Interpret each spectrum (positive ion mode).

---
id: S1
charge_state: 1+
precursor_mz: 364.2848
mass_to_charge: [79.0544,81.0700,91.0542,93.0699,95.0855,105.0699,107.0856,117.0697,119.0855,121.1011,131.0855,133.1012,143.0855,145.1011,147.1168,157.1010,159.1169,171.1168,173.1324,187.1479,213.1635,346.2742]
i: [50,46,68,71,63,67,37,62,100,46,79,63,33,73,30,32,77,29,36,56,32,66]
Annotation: Peaks explained: 131.0855 C10H11+, 119.0855 C9H11+. The ion is C22H38NO3+. Retention time: 257 s.

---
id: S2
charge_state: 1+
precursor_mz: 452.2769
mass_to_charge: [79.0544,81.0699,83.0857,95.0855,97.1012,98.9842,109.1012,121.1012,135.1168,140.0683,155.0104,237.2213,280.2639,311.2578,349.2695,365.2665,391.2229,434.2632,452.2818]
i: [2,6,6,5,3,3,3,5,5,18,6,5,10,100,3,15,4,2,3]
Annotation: Assigned ions: 311.2578 C19H35O3+, 280.2639 C18H34NO+, 237.2213 C16H29O+, 155.0104 C3H8O5P+, 83.0857 C6H11+, 81.0699 C6H9+. LPE 16:1, C21H42NO7P, [M+H]+; lysophosphatidylethanolamine by its class-specific fragments. Retention time: 275 s.

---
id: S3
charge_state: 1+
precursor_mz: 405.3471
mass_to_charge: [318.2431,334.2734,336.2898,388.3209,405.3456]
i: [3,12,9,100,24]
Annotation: The ion is C25H45N2O2+. Retention time: 261 s.

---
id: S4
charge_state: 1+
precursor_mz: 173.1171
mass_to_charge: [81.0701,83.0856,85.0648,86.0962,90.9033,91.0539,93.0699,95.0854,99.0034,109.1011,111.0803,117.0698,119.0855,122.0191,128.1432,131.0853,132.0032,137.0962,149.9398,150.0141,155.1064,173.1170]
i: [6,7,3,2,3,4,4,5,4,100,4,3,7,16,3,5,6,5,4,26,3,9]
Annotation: C9H17O3+; most likely C9H16O3 as [M+H]+. No structure assigned. Retention time: 270 s.
Possible structures for C9H16O3 [M+H]+ (probability): FA 9:1+1O, O=CCCCCCCCC(=O)O 7%; 8-oxo-nonanoic acid, CC(=O)CCCCCCC(=O)O 7%; not listed 86%

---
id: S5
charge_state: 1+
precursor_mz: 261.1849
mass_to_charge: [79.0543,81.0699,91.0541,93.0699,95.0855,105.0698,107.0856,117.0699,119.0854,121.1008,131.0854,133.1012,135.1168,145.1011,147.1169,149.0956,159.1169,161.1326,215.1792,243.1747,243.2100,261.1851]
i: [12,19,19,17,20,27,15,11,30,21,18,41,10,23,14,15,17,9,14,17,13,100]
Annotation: The ion is C17H25O2+. Retention time: 247 s.

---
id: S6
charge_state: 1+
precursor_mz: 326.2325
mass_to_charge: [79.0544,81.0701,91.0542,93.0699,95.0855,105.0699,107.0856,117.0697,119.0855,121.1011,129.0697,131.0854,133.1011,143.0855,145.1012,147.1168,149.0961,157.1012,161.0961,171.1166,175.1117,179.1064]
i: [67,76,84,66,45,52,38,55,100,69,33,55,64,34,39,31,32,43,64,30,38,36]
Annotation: Fragments: 119.0855 C9H11+, 91.0542 C7H7+, 81.0701 C6H9+, 79.0544 C6H7+. The ion is C18H32NO4+. Retention time: 254 s.

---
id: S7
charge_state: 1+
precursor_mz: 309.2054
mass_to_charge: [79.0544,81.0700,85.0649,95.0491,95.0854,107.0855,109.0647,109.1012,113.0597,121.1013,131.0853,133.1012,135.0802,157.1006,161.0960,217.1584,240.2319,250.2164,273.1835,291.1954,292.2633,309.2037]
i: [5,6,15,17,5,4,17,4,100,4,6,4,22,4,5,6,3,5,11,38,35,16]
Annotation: The ion is C18H29O4+. Retention time: 262 s.
Possible structures for C18H28O4 [M+H]+ (probability): 9-L1-PhytoP (LMFA02030005), CCC1=C(C=CC(O)CCCCCCCC(=O)O)CCC1=O 11%; not listed 89%

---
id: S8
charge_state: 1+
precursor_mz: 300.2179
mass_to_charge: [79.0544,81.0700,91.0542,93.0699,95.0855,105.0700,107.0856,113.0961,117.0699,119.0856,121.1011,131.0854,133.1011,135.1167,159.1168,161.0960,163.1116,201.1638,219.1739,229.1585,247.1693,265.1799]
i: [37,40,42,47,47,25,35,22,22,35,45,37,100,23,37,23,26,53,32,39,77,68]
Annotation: C16H30NO4+; most likely C16H26O4 as [M+NH4]+. No structure assigned. Retention time: 238 s.

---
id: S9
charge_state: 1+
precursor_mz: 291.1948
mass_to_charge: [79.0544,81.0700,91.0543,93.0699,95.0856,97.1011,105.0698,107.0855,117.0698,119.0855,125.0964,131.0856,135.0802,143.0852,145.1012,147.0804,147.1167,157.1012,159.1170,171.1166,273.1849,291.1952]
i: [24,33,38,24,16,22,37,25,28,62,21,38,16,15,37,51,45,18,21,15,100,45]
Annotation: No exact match. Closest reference: FA 18:2;O3 ([M+H-2H2O]+ 293.2111), shifted by -2.0157 (-H2). Ion formula C18H27O3+. The formula is firmer than the structure. Retention time: 242 s.

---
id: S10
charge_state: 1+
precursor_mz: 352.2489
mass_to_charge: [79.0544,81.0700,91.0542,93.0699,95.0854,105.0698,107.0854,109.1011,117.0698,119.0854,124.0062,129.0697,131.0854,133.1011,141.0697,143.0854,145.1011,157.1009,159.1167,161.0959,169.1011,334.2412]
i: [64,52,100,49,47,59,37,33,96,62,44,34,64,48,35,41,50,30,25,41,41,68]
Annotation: Peaks explained: 131.0854 C10H11+, 117.0698 C9H9+, 91.0542 C7H7+. C20H34NO4+; most likely C20H30O4 as [M+NH4]+. No structure assigned. Retention time: 269 s.

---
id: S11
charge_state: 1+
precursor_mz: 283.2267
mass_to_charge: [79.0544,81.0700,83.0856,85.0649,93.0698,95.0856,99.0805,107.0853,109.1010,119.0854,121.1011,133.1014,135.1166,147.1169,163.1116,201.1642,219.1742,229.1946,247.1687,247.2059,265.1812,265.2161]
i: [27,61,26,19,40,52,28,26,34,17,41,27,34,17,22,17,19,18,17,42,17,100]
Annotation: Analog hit: FA 18:2;O | [M+H]+ | delta -14.0157 | -CH2. Likely C17H30O3, observed as [M+H]+. Treat the relationship as a lead only. Retention time: 255 s.

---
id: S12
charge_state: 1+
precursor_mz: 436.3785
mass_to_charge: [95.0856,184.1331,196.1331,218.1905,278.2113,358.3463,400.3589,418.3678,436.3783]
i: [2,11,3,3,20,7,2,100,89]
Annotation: The ion is C27H50NO3+. Retention time: 273 s.

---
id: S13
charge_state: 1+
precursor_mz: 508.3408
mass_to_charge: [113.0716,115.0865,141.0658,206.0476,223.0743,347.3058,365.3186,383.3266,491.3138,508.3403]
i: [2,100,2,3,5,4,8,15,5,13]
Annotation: Peaks explained: 491.3138 C24H47N2O6S+, 383.3266 C22H43N2O3+, 223.0743 C7H15N2O4S+, 115.0865 C5H11N2O+. C24H50N3O6S+; most likely C24H49N3O6S as [M+H]+. No structure assigned. Retention time: 264 s.

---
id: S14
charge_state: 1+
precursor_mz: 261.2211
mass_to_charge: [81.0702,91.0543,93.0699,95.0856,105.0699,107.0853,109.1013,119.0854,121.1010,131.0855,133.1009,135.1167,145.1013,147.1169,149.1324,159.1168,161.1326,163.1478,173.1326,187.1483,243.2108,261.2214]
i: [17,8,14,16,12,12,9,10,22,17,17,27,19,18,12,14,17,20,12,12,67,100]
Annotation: The ion is C18H29O+. Retention time: 240 s.

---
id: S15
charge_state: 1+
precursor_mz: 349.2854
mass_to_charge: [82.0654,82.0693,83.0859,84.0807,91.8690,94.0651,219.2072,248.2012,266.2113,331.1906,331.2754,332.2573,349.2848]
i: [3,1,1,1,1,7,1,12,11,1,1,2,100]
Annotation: The ion is C21H37N2O2+. Retention time: 250 s.

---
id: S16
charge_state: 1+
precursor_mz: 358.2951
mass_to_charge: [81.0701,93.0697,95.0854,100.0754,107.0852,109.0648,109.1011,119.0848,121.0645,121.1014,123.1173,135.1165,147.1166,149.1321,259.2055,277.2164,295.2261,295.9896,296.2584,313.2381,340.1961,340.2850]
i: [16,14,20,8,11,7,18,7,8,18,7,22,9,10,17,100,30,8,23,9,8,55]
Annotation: Fragments: 340.2850 C20H38NO3+, 295.2261 C18H31O3+, 277.2164 C18H29O2+. The ion is C20H40NO4+. Class: Fatty Acyls. Retention time: 249 s.

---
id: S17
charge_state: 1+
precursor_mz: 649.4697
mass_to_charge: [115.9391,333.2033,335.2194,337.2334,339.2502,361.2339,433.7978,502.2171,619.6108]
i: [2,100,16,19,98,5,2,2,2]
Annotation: Unassigned. Retention time: 260 s.

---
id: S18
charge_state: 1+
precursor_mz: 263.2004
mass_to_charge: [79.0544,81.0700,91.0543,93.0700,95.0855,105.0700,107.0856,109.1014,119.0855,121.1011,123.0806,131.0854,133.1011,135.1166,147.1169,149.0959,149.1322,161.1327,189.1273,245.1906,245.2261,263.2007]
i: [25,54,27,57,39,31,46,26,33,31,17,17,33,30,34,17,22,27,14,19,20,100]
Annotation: Main product ions: 107.0856 C8H11+, 95.0855 C7H11+, 93.0700 C7H9+, 81.0700 C6H9+. The ion is C17H27O2+. Retention time: 257 s.

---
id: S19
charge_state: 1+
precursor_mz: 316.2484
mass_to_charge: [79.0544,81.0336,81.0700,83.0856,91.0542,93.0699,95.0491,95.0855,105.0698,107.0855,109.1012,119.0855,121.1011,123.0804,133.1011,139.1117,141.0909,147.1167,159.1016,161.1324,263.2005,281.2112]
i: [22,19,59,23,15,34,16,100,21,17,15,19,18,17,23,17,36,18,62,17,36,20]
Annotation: Fragment formulas: 159.1016 C8H15O3+, 141.0909 C8H13O2+, 95.0855 C7H11+, 81.0700 C6H9+. The ion is C17H34NO4+. Retention time: 256 s.

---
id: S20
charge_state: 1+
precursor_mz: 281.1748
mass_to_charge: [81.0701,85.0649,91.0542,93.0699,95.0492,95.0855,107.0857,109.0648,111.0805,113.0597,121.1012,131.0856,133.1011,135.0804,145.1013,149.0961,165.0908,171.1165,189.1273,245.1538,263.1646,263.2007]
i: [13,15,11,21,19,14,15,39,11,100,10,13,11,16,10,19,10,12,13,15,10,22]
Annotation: C16H25O4+; most likely C16H24O4 as [M+H]+. No structure assigned. Retention time: 234 s.
Possible structures for C16H24O4 [M+H]+ (probability): CC1CCCC=CC2CC(O)CC2C(O)C=CC(=O)O1 30%; not listed 70%

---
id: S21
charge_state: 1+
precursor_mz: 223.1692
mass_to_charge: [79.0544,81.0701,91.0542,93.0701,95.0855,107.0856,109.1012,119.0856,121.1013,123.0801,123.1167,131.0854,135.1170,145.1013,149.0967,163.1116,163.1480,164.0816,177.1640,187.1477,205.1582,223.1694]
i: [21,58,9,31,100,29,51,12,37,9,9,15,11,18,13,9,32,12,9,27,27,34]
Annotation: Peaks explained: 95.0855 C7H11+, 81.0701 C6H9+. The ion is C14H23O2+. Retention time: 242 s.

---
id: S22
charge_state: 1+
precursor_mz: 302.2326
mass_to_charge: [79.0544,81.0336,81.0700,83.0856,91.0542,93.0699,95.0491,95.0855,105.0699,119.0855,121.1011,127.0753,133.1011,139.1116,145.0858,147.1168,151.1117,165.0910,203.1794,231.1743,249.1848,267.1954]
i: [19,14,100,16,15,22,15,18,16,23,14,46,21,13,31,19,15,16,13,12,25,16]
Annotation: The ion is C16H32NO4+. Retention time: 245 s.

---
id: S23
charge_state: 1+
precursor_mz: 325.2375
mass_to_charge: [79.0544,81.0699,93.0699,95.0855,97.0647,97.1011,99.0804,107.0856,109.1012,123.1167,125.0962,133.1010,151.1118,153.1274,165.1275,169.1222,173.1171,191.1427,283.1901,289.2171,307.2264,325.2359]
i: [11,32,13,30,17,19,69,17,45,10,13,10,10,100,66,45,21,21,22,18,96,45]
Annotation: C19H33O4+; most likely C19H32O4 as [M+H]+. No structure assigned. Retention time: 268 s.

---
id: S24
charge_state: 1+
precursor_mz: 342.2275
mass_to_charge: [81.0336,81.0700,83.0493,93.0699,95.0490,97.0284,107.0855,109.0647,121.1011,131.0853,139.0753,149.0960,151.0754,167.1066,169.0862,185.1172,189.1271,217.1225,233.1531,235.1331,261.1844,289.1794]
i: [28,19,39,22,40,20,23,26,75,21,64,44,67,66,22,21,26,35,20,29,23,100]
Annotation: C18H32NO5+; most likely C18H28O5 as [M+NH4]+. No structure assigned. Retention time: 237 s.

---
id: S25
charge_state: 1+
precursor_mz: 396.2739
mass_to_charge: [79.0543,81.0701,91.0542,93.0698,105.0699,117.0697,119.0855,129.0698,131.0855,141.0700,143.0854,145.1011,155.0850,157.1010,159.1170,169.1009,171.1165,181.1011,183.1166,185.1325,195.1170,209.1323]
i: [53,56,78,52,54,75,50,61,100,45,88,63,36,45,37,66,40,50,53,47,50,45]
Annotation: The ion is C22H38NO5+. Retention time: 235 s.

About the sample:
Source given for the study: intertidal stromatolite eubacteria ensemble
Instrument: Q Exactive
Preparation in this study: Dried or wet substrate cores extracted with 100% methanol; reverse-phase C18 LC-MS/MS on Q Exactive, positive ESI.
Extract: methanol (100%)
Core depth: middle
Time: day 2
Material: stromatolite substrate core
Method: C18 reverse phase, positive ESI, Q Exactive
Setting: Middle of pool
Data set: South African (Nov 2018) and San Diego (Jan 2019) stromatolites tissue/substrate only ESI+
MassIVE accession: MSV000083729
